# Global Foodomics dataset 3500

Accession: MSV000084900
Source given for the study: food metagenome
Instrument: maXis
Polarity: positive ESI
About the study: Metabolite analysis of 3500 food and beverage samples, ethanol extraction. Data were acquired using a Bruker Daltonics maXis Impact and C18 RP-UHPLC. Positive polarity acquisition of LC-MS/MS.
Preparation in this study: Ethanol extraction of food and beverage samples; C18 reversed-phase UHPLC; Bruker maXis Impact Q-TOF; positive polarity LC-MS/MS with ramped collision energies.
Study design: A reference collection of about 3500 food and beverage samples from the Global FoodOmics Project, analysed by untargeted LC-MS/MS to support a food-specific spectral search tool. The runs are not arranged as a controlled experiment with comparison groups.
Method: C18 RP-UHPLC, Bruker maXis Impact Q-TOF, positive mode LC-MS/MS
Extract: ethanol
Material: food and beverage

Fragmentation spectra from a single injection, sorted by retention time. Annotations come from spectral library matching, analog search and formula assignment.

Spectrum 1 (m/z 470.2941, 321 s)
* [452.2825,100%] [C25H42NO4S+ loss of H2O]
* [309.2570,60%] [C23H33+]
* [126.0207,52%] [C2H8NO3S+]
* [285.2569,47%] [C21H33+]
* [327.2692,38%] [C20H39OS+]
* [453.2863,31%]
* [121.1004,21%] [C9H13+]
* [203.1796,16%]
* [286.2607,15%]
* [135.1164,14%] [C10H15+]
Annotation?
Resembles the [M+H]+ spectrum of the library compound (CC(CCC(=O)NCCS(=O)(=O)O)C1CCC2C3CCC4CCCCC4(C)C3CC(O)C12C, m/z 484.3091); the precursor differs by -CH2. Likely C25H43NO5S, observed as [M+H]+. Suggests one CH2 fewer (demethylated form or lower homolog). The link is tentative.

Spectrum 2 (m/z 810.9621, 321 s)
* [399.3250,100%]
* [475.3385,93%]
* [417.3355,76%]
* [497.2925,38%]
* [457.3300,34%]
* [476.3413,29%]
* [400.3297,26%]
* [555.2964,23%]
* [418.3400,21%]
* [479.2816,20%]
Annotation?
Unassigned.

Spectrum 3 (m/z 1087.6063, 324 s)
* [475.3400,100%]
* [555.2961,54%]
* [457.3289,48%]
* [476.3431,34%]
* [417.3369,34%] [C24H49O3S+]
* [399.3256,28%]
* [497.2924,27%]
* [470.3855,21%]
* [1007.6451,19%] [C54H96NaO13S+ loss of SO3]
* [479.2827,18%]
Identity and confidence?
The ion is C54H96NaO16S2+. Likely class: Steroids and steroid derivatives. Estimated probability 0.97.

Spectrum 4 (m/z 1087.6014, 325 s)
* [475.3398,100%]
* [555.2958,60%]
* [457.3284,56%]
* [476.3415,29%]
* [417.3365,22%] [C24H49O3S+]
* [399.3268,21%] [C24H47O2S+]
* [504.3132,20%]
* [458.3305,19%]
* [556.3004,19%]
* [470.3834,19%]
Identity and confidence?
The ion is C54H96NaO16S2+. Likely class: Steroids and steroid derivatives. Estimated probability 0.97.

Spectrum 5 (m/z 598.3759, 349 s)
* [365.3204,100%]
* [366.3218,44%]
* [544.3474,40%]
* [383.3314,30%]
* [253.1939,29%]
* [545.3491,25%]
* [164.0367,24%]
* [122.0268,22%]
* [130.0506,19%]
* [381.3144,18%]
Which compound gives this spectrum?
No annotation.

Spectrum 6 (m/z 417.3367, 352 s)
* [381.3160,100%]
* [399.3242,53%] [C27H43O2+ loss of H2O]
* [145.1006,45%] [C11H13+]
* [382.3190,39%]
* [255.2070,33%]
* [173.1327,30%]
* [147.1163,30%] [C11H15+]
* [159.1174,25%]
* [199.1474,25%] [C15H19+]
* [400.3283,23%]
Best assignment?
C27H48O5, seen as [M+H-2H2O]+. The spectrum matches 5beta-Bufol, C1CC2C3C(O)CC4CC(O)CCC4(C)C3CC(O)C2(C)C1C(C)CCCC(C)(O)CO (MSI level 2). Class: Lipids and lipid-like molecules > Steroids and steroid derivatives.

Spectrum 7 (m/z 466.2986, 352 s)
* [126.0206,100%] [C2H8NO3S+]
* [466.2982,82%] [C26H44NO4S+ precursor]
* [341.2838,58%] [C24H37O+]
* [323.2739,41%] [C21H39S+]
* [135.1159,28%] [C10H15+]
* [149.1315,25%] [C11H17+]
* [208.0638,22%] [C7H14NO4S+]
* [177.1268,19%] [C12H17O+]
* [163.1474,17%] [C12H19+]
* [342.2866,17%]
Best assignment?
The ion is C26H44NO4S+. Likely class: Steroids and steroid derivatives. Estimated probability 1.00.

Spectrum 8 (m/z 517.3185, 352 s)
* [401.3412,100%] [C24H49O2S+]
* [463.2880,76%]
* [383.3312,31%] [C24H47OS+]
* [402.3461,29%]
* [464.2915,23%]
* [365.3196,22%]
* [215.1801,18%]
* [201.1623,16%] [C15H21+]
* [135.1162,13%] [C10H15+]
* [257.2243,11%] [C19H29+]
Identity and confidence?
C27H49O7S+; most likely C27H48O7S as [M+H]+. No structure assigned. Likely class: Steroids and steroid derivatives. Estimated probability 0.93.

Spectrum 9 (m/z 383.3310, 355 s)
* [365.3201,100%] [C27H41+ loss of H2O]
* [147.1161,54%] [C11H15+]
* [159.1161,51%] [C12H15+]
* [133.0989,42%]
* [173.1324,40%] [C13H17+]
* [145.1006,39%] [C11H13+]
* [255.2105,39%] [C19H27+]
* [383.3320,37%] [C27H43O+ precursor]
* [213.1622,37%] [C16H21+]
* [107.0847,34%] [C8H11+]
What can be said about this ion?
The ion is C27H43O+. Likely class: Steroids and steroid derivatives. Estimated probability 0.98.
Candidates, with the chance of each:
- 5beta-Cholest-25-ene-3alpha,7alpha,12alpha-triol, C=C(C)CCCC(C)C1CCC2C3C(O)CC4CC(O)CCC4(C)C3CC(O)C12C as [M+H-2H2O]+ 0.07
- 7-dehydrodesmosterol, CC(C)=CCCC(C)C1CCC2C3=CC=C4CC(O)CCC4(C)C3CCC21C as [M+H]+ 0.07
- none of these 0.86

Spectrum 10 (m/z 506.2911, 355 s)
* [148.0033,100%] [C2H7NNaO3S+]
* [488.2793,68%] [C26H43NNaO4S+ loss of H2O]
* [489.2829,30%]
* [506.2942,7%] [C26H45NNaO5S+ precursor]
* [201.1628,6%] [C15H21+]
* [215.1768,5%]
* [126.0209,5%] [C2H8NO3S+]
* [504.3094,5%]
* [490.2771,4%]
* [150.0001,4%]
Annotation?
C26H45NNaO5S+; most likely C26H45NO5S as [M+Na]+. No structure assigned. Likely class: Steroids and steroid derivatives. Estimated probability 0.97.
Candidates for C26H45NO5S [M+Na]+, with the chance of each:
- CC(CCC(=O)NCCS(=O)(=O)O)C1CCC2C3C(O)CC4CCCCC4(C)C3CCC12C 0.08
- CC(CCC(=O)NCCS(=O)(=O)O)C1CCC2C3CCC4CC(O)CCC4(C)C3CC(C)C12 0.04
- none of these 0.88

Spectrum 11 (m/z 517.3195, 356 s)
* [463.2877,100%] [C27H43O4S+ loss of 3 H2O]
* [464.2914,33%]
* [365.3200,24%]
* [383.3310,22%] [C24H47OS+]
* [213.1632,11%] [C16H21+]
* [465.2893,8%]
* [255.2110,8%]
* [366.3242,8%]
* [384.3336,7%]
* [241.1933,7%] [C18H25+]
Identity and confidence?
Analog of 5beta-Cholestane-3alpha,7alpha,12alpha,26-tetrol (CC(CO)CCCC(C)C1CCC2C3C(O)CC4CC(O)CCC4(C)C3CC(O)C12C); mass difference +79.9568, +O3S. That gives C27H48O7S ([M+H]+). The link is tentative.

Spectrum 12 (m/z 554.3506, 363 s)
* [518.3289,100%] [C30H48NO4S+ loss of 2 H2O]
* [520.3439,37%]
* [262.1105,36%] [C11H20NO4S+]
* [519.3345,29%]
* [201.1630,29%] [C15H21+]
* [255.2105,28%] [C19H27+]
* [126.0216,25%] [C2H8NO3S+]
* [337.2894,20%] [C22H41S+]
* [283.2431,20%] [C18H35S+]
* [175.1475,19%] [C13H19+]
Annotation?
The ion is C30H52NO6S+. Likely class: Steroids and steroid derivatives. Estimated probability 0.96.

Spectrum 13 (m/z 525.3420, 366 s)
* [141.0178,100%] [C6H5O4+]
* [331.2990,98%] [C23H39O+]
* [313.2885,49%] [C23H37+]
* [149.1318,46%] [C11H17+]
* [163.1478,35%] [C12H19+]
* [311.2739,29%]
* [203.1793,26%] [C15H23+]
* [287.2715,26%]
* [177.1621,25%] [C13H21+]
* [135.1161,22%] [C10H15+]
Identity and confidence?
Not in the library, but it fragments like Lithocholic acid 3-glucuronide (CC(CCC(=O)O)C1CCC2C3CCC4CC(OC5OC(C(=O)O)C(O)C(O)C5O)CCC4(C)C3CCC12C) offset by -27.9949 = -CO. So [M+H]+ of C29H48O8. The link is tentative.

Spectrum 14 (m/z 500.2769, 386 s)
* [359.2577,100%] [C23H35O3+]
* [360.2615,27%]
* [119.0859,21%] [C9H11+]
* [131.0855,17%] [C10H11+]
* [201.1624,14%] [C15H21+]
* [145.0999,13%] [C11H13+]
* [129.0535,12%] [C6H9O3+]
* [133.1016,12%] [C10H13+]
* [93.0699,12%] [C7H9+]
* [105.0690,11%] [C8H9+]
Annotation?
Lipid: LPE 20:5 (C25H42NO7P, [M+H]+). The chain is known only by its carbons and double bonds.

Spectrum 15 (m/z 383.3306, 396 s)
* [365.3188,100%] [C27H41+ loss of H2O]
* [383.3293,64%] [C27H43O+ precursor]
* [147.1166,63%] [C11H15+]
* [145.1006,59%] [C11H13+]
* [257.2269,55%]
* [159.1170,53%] [C12H15+]
* [107.0862,52%]
* [201.1638,46%] [C15H21+]
* [173.1328,35%]
* [135.1160,35%] [C10H15+]
What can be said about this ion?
The ion is C27H43O+. Likely class: Steroids and steroid derivatives. Estimated probability 1.00.

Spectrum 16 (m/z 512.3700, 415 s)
* [512.3702,100%] [C25H55NO7P+ precursor]
* [184.0727,92%]
* [104.1060,70%] [C5H14NO+]
* [124.9994,19%] [C2H6O4P+]
* [86.0960,7%] [C5H12N+]
* [185.0754,6%]
* [105.1106,6%]
* [181.0242,5%] [C5H10O5P+]
* [494.3598,3%]
* [480.3494,2%]
Best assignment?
The ion is C25H55NO7P+. Likely class: Glycerophospholipids. Estimated probability 0.99.

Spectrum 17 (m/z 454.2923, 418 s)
* [313.2731,100%] [C19H37O3+]
* [314.2762,21%]
* [282.2779,16%] [C18H36NO+]
* [148.0024,6%]
* [283.2816,4%]
* [239.2326,4%]
* [155.0065,3%]
* [216.0643,3%]
* [95.0851,3%]
* [315.2776,3%]
Which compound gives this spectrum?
Level 3: LPE 16:0 | C21H44NO7P | [M+H]+. The spectrum gives chain length, not branching or attachment site.

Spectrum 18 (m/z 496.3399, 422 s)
* [184.0726,100%]
* [104.1064,22%] [C5H14NO+]
* [496.3395,17%] [C24H51NO7P+ precursor]
* [124.9991,7%] [C2H6O4P+]
* [185.0756,6%]
* [313.2727,6%] [C19H37O3+]
* [86.0961,4%] [C5H12N+]
* [478.3296,4%]
* [258.1089,3%]
Identity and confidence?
Fragments are those of a lysophosphatidylcholine. Mass fits LPC 16:0, C24H50NO7P, as [M+H]+.

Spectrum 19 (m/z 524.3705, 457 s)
* [184.0726,100%]
* [524.3707,29%] [C26H55NO7P+ precursor]
* [104.1064,19%] [C5H14NO+]
* [185.0755,6%]
* [124.9992,5%] [C2H6O4P+]
* [506.3599,5%] [C26H53NO6P+ loss of H2O]
* [341.3045,5%] [C21H41O3+]
* [258.1104,3%]
* [86.0961,2%]
What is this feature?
[M+H]+ of LPC 18:0, C26H54NO7P (rule-based lipid annotation). Branching and the place of the chain on the backbone are not determined.

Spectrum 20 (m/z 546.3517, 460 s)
* [487.2793,100%] [C23H45NaO7P+ loss of C3H9N]
* [184.0734,27%]
* [546.3488,24%] [C26H54NNaO7P+ precursor]
* [488.2885,23%]
* [341.3043,23%] [C21H41O3+]
* [104.1065,23%] [C5H14NO+]
* [146.9816,16%] [C2H5NaO4P+]
* [341.1768,8%]
* [124.9989,5%]
Identity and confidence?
C26H54NO7P, seen as [M+Na]+: LPC 18:0. The spectrum gives chain length, not branching or attachment site. Class: lysophosphatidylcholine.

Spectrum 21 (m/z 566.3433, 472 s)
* [425.3236,100%] [C25H45O5+]
* [426.3338,27%] [C21H49NO5P+]
* [184.0700,13%]
* [149.0754,9%]
* [341.3058,8%]
* [85.0279,8%] [C4H5O2+]
* [310.3102,7%] [C20H40NO+]
* [545.3324,7%]
* [159.0637,5%] [C7H11O4+]
* [427.3270,5%]
What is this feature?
The ion is C27H53NO9P+. Likely class: Glycerophospholipids. Estimated probability 0.98.

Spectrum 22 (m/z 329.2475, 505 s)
* [329.2471,100%] [C22H33O2+ precursor]
* [131.0847,90%] [C10H11+]
* [145.0999,79%] [C11H13+]
* [133.1008,78%] [C10H13+]
* [119.0850,68%] [C9H11+]
* [147.1166,64%] [C11H15+]
* [161.1305,61%]
* [173.1318,52%] [C13H17+]
* [215.1789,48%] [C16H23+]
* [159.1159,47%] [C12H15+]
Identity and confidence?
The ion is C22H33O2+. Likely class: Fatty Acyls. Estimated probability 1.00.

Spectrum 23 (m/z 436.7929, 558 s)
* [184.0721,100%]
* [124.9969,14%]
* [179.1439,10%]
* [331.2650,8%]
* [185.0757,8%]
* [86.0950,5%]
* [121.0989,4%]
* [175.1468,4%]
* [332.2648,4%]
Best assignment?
Not annotated.

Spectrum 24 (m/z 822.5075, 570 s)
* [184.0730,100%]
* [639.4390,22%] [C43H59O4+]
* [822.5039,22%] [C46H74NNaO8P+ precursor]
* [146.9820,18%] [C2H5NaO4P+]
* [763.4342,16%]
* [640.4415,12%] [C37H64NNaO4P+]
* [764.4333,10%]
* [185.0760,6%]
* [617.4537,3%]
* [641.4462,3%]
Which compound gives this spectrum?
The ion is C46H74NNaO8P+. Likely class: Glycerophospholipids. Estimated probability 0.98.

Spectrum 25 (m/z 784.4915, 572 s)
* [643.4716,100%] [C43H63O4+]
* [644.4754,51%] [C39H67NO4P+]
* [359.2580,32%] [C23H35O3+]
* [184.0729,32%]
* [645.4788,11%]
* [360.2621,8%]
* [328.2639,8%]
* [131.0846,7%] [C10H11+]
* [201.1627,6%] [C15H21+]
* [119.0849,6%] [C9H11+]
What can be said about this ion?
The ion is C45H71NO8P+. Likely class: Glycerophospholipids. Estimated probability 0.95.

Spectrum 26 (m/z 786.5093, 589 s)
* [184.0730,100%]
* [645.4880,62%] [C39H68NO4P+•]
* [646.4910,32%] [C39H69NO4P+]
* [647.4964,7%]
* [185.0767,5%]
* [361.2737,3%]
* [354.2795,3%]
* [335.2585,2%]
* [385.2734,2%]
Identity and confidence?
The ion is C45H73NO8P+. Likely class: Glycerophospholipids. Estimated probability 0.97.

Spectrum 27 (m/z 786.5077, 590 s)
* [184.0729,100%]
* [645.4884,85%]
* [646.4921,44%] [C39H69NO4P+]
* [647.4948,9%]
* [185.0760,6%]
* [121.1006,4%] [C9H13+]
* [335.2570,3%]
* [385.2734,3%]
* [131.0846,3%]
* [93.0696,3%]
Which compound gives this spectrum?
The ion is C45H73NO8P+. Likely class: Glycerophospholipids. Estimated probability 0.97.

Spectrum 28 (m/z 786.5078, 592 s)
* [184.0726,100%]
* [645.4883,81%]
* [646.4916,40%]
* [359.2577,9%] [C23H35O3+]
* [647.4948,9%]
* [361.2735,9%] [C23H37O3+]
* [185.0755,5%]
* [203.1795,4%]
* [119.0846,4%]
* [330.2798,3%]
What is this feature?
The ion is C45H73NO8P+. Likely class: Glycerophospholipids. Estimated probability 0.97.

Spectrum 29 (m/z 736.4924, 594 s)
* [184.0730,100%]
* [595.4710,71%] [C39H63O4+]
* [596.4753,38%]
* [311.2586,28%] [C22H33N+•]
* [597.4807,6%]
* [185.0771,5%]
* [312.2647,5%]
* [237.2203,4%] [C16H29O+]
* [328.2647,4%]
* [359.2583,3%]
Identity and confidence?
The ion is C41H71NO8P+. Likely class: Glycerophospholipids. Estimated probability 1.00.

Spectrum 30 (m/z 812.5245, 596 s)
* [184.0730,100%]
* [671.5038,26%] [C41H70NO4P+•]
* [672.5084,12%]
* [185.0761,7%]
* [387.2881,5%] [C25H39O3+]
* [673.5133,3%]
What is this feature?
The ion is C47H75NO8P+. Likely class: Glycerophospholipids. Estimated probability 0.97.
